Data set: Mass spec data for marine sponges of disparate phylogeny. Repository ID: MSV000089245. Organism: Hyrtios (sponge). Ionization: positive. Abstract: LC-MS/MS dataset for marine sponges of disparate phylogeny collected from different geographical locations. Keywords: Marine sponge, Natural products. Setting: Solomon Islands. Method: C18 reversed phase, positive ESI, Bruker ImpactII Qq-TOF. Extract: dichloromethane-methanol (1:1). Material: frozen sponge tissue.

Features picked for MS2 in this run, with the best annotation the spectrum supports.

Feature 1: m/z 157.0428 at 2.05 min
(72.9370,3)
(72.9981,3)
(84.9980,3)
(86.0056,13) [C3H4NS+ (C3H5NO lost)]
(109.0394,4) [C5H5N2O+ (CH4S lost)]
(113.0164,9) [C4H5N2S+ (C2H4O lost)]
(114.0246,67)
(129.0117,4) [C4H5N2OS+ (C2H4 lost)]
(142.0190,8) [C5H6N2OS+•]
(155.0808,3)
(157.0427,100) [C6H9N2OS+ precursor]
Likely formula C6H8N2OS ([M+H]+, ion C6H9N2OS+).

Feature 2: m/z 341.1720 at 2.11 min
(155.0603,5) [C10H7N2+]
(157.0758,8) [C10H9N2+]
(165.0649,6) [C8H9N2O2+]
(185.0711,6) [C11H9N2O+]
(212.0823,6) [C12H10N3O+]
(282.1238,29) [C16H16N3O2+ (CH5N3 lost)]
(283.1256,6)
(341.1718,100) [C17H21N6O2+ precursor]
Likely formula C17H20N6O2 ([M+H]+, ion C17H21N6O2+).
Possible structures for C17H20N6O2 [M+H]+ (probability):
- N=C(N)NCCCC1NC(=O)C(=Cc2c[nH]c3ccccc23)NC1=O (in silico) 22%
- none of these 78%

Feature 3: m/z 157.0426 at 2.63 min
(72.9979,4)
(81.0444,2)
(84.9980,2)
(86.0056,11) [C3H4NS+ (C3H5NO lost)]
(87.0132,2)
(99.0010,3) [C3H3N2S+ (C3H6O lost)]
(109.0391,3) [C5H5N2O+ (CH4S lost)]
(113.0165,6) [C4H5N2S+ (C2H4O lost)]
(114.0243,63)
(115.0266,3)
(116.0201,2)
(129.0113,4) [C4H5N2OS+ (C2H4 lost)]
(129.0484,3) [C5H9N2S+ (CO lost)]
(142.0196,6) [C5H6N2OS+•]
(155.0258,2)
(157.0426,100) [C6H9N2OS+ precursor]
Likely formula C6H8N2OS ([M+H]+, ion C6H9N2OS+).
